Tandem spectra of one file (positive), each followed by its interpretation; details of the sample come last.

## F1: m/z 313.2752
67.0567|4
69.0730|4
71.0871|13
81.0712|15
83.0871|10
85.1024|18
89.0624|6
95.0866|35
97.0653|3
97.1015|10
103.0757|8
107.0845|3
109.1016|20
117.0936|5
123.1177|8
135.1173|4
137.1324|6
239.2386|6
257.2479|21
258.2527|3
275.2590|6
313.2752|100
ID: The ion is C19H37O3+. Confidence 1.00. It comes off at 8.4 min.
Peak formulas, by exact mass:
  81.0712 C6H9+
  85.1024 C6H13+
  95.0866 C7H11+
  97.0653 C6H9O+
  97.1015 C7H13+
  103.0757 C5H11O2+
  107.0845 C8H11+
  109.1016 C8H13+
  123.1177 C9H15+
  135.1173 C10H15+
  137.1324 C10H17+
  239.2386 C16H31O+ (loss of C3H6O2)
  257.2479 C16H33O2+ (loss of C3H4O)
  275.2590 C16H35O3+ (loss of C3H2)
  313.2752 precursor

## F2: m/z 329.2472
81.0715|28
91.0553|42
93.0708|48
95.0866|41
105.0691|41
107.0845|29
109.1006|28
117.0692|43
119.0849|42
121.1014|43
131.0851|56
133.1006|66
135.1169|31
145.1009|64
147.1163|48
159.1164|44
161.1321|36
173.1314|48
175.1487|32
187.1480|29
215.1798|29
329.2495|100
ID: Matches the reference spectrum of FA 22:6: C22H32O2, ion [M+H]+. Double-bond position and branching are not determined. It comes off at 8.5 min.
Peak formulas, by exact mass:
  91.0553 C7H7+
  93.0708 C7H9+
  95.0866 C7H11+
  105.0691 C8H9+
  107.0845 C8H11+
  109.1006 C8H13+
  117.0692 C9H9+
  119.0849 C9H11+
  121.1014 C9H13+
  131.0851 C10H11+
  133.1006 C10H13+
  135.1169 C10H15+
  145.1009 C11H13+
  147.1163 C11H15+
  159.1164 C12H15+
  161.1321 C12H17+
  173.1314 C13H17+
  175.1487 C13H19+
  187.1480 C14H19+
  215.1798 C16H23+
  329.2495 precursor

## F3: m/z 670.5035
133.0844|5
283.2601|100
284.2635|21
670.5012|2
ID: No annotation. It comes off at 8.9 min.

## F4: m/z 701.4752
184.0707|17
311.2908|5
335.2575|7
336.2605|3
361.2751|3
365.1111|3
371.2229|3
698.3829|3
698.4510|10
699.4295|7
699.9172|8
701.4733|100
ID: No annotation. It comes off at 9.1 min.

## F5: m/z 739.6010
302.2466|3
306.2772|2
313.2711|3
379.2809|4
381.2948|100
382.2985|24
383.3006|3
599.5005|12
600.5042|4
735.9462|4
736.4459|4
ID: The ion is C42H84NaO8+. Confidence 0.96. It comes off at 9.1 min.
Peak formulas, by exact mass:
  381.2948 C21H42NaO4+

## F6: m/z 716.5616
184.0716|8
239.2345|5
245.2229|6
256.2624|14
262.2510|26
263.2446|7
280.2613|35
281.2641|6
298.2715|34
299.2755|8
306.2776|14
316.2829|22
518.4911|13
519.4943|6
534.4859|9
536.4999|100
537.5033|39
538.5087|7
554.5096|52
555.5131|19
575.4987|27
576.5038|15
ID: Likely formula C40H77NO9 ([M+H]+, ion C40H78NO9+). Confidence 0.98. It comes off at 9.9 min.
Peak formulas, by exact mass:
  256.2624 C16H34NO+
  262.2510 C18H32N+
  306.2776 C20H36NO+
  316.2829 C18H38NO3+
  518.4911 C34H64NO2+
  534.4859 C34H64NO3+
  536.4999 C34H66NO3+

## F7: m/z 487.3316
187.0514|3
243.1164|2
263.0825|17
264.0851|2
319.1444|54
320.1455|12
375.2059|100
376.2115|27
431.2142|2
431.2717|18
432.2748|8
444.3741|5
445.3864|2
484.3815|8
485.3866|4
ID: Likely formula C30H47O3P ([M+H]+, ion C30H48O3P+). Confidence 0.95. It comes off at 10.1 min.
Peak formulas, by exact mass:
  263.0825 C14H16O3P+
  319.1444 C18H24O3P+
  375.2059 C22H32O3P+
  431.2717 C26H40O3P+ (loss of C4H8)
Ranked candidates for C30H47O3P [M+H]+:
  CCP(=O)(Oc1ccc(C(C)(C)C)cc1C(C)(C)C)Oc1ccc(C(C)(C)C)cc1C(C)(C)C (in silico) (8%)
  bis(2,4-ditert-butyl-6-methylphenyl) hydrogen phosphite, Cc1cc(C(C)(C)C)cc(C(C)(C)C)c1OP(O)Oc1c(C)cc(C(C)(C)C)cc1C(C)(C)C (6%)
  bis(2,4-ditert-butylphenyl) ethyl phosphite, CCOP(Oc1ccc(C(C)(C)C)cc1C(C)(C)C)Oc1ccc(C(C)(C)C)cc1C(C)(C)C (4%)
  bis(2,6-ditert-butyl-4-methylphenyl) hydrogen phosphite, Cc1cc(C(C)(C)C)c(OP(O)Oc2c(C(C)(C)C)cc(C)cc2C(C)(C)C)c(C(C)(C)C)c1 (4%)
  other (78%)

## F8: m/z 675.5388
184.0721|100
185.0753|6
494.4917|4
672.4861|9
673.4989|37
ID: Likely formula C37H75N2O6P ([M+H]+, ion C37H76N2O6P+). Likely class: Sphingolipids. Confidence 0.98. It comes off at 10.1 min.
Peak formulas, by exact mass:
  184.0721 C5H15NO4P+

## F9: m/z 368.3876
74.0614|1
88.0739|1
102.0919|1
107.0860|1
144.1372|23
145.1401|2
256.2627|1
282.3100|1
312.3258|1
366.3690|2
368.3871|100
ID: Likely formula C24H49NO ([M+H]+, ion C24H50NO+). Confidence 0.97. It comes off at 10.4 min.
Peak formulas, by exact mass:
  102.0919 C5H12NO+
  144.1372 C8H18NO+
  256.2627 C16H34NO+
  368.3871 precursor
Ranked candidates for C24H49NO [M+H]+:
  N-hexadecyloctanamide, CCCCCCCCCCCCCCCCNC(=O)CCCCCCC (45%)
  other (55%)

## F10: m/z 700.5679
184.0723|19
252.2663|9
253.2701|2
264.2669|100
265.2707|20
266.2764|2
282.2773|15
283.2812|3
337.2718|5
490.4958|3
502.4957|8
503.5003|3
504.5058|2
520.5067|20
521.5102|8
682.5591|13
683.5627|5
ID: [M+H]+ of C40H77NO8. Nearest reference: HexCer 18:1;O2/16:0; the fit is partial. Double-bond positions are not determined. Compound class: hexosylceramide. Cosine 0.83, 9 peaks. It comes off at 10.5 min.
Peak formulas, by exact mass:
  264.2669 C18H34N+
  282.2773 C18H36NO+
  502.4957 C34H64NO+
  520.5067 C34H66NO2+
  682.5591 C40H76NO7+ (loss of H2O)

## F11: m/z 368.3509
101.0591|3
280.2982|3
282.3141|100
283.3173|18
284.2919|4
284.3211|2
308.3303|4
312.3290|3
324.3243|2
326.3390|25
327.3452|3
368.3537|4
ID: The ion is C23H46NO2+. Confidence 0.99. It comes off at 10.5 min.
Peak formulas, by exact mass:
  282.3141 C19H40N+ (loss of C4H6O2)
  308.3303 C21H42N+ (loss of C2H4O2)
  368.3537 precursor

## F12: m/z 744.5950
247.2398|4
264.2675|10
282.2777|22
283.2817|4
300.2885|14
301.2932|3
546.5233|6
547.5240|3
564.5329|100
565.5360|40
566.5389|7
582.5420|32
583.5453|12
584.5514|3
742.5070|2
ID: [M+H]+ of HexCer 36:1;O3, C42H81NO9. Confidence 0.98. It comes off at 10.8 min.
Peak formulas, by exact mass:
  264.2675 C18H34N+
  282.2777 C18H36NO+
  300.2885 C18H38NO2+
  546.5233 C36H68NO2+
  564.5329 C36H70NO3+
  582.5420 C36H72NO4+

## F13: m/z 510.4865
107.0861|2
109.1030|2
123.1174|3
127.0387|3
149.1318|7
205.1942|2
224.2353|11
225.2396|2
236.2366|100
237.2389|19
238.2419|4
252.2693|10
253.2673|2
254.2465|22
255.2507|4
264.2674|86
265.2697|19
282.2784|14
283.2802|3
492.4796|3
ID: ceramide; Cer 32:1;O2; C32H63NO3; [M+H]+. It comes off at 10.9 min.
Peak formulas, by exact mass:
  149.1318 C11H17+
  236.2366 C16H30N+
  252.2693 C17H34N+
  254.2465 C16H32NO+
  264.2674 C18H34N+
  282.2784 C18H36NO+

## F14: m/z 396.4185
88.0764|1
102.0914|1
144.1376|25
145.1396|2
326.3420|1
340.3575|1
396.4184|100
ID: The ion is C26H54NO+. Confidence 0.92. It comes off at 10.9 min.
Peak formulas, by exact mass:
  102.0914 C5H12NO+
  144.1376 C8H18NO+
  396.4184 precursor
Ranked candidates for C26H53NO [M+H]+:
  N-octadecyloctanamide, CCCCCCCCCCCCCCCCCCNC(=O)CCCCCCC (13%)
  CCCCCCCCCCCCCCCCCCNC(=O)C(CCC)CCC (in silico) (4%)
  other (83%)

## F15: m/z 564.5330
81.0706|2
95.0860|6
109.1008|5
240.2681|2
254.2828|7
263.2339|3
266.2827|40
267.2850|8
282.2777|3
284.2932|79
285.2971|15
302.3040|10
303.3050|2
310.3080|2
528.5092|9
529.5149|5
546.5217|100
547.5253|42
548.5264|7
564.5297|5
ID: Likely formula C36H69NO3 ([M+H]+, ion C36H70NO3+). Likely class: Sphingolipids. Confidence 0.99. It comes off at 11.2 min.
Peak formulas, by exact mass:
  95.0860 C7H11+
  109.1008 C8H13+
  254.2828 C17H36N+
  266.2827 C18H36N+
  284.2932 C18H38NO+
  302.3040 C18H40NO2+
  546.5217 C36H68NO2+ (loss of H2O)
  564.5297 precursor

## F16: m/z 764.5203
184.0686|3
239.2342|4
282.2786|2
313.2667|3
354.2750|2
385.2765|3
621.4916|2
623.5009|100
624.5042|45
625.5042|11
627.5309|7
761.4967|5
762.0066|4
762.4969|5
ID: Level 3: PE 38:6 | C43H74NO8P | [M+H]+. It comes off at 11.4 min.

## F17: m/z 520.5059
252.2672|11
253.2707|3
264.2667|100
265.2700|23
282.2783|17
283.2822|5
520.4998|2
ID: [M+H-H2O]+ of Cer 18:1;O2/16:0, C34H67NO3; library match, given at the level the spectrum supports. Double-bond positions are not determined. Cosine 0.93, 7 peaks. It comes off at 11.5 min.
Peak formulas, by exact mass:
  252.2672 C17H34N+
  264.2667 C18H34N+
  282.2783 C18H36NO+

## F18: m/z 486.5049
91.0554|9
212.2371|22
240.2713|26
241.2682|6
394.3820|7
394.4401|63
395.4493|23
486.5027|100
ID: Likely formula C34H64N ([M]+, ion C34H64N+). Likely class: Benzene and substituted derivatives. Confidence 0.95. It comes off at 12.5 min.
Peak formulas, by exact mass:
  91.0554 C7H7+
  212.2371 C14H30N+
  394.4401 C27H56N+ (loss of C7H8)
  486.5027 precursor
Ranked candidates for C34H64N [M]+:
  CCCCCCCCCCCCCC[N+](C)(CCCCCCCCCCCC)Cc1ccccc1 (in silico) (17%)
  benzyl-methyl-di(tridecyl)azanium, CCCCCCCCCCCCC[N+](C)(CCCCCCCCCCCCC)Cc1ccccc1 (6%)
  other (77%)

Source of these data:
Source given for the study: food metagenome
MS platform: maXis
Method: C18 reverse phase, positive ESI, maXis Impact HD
Material: food
Extract: ethanol-water
Title: GFOP - Food - Plate1-26;28
Tags: Food, Global FoodOmics, GFOP, Beverage
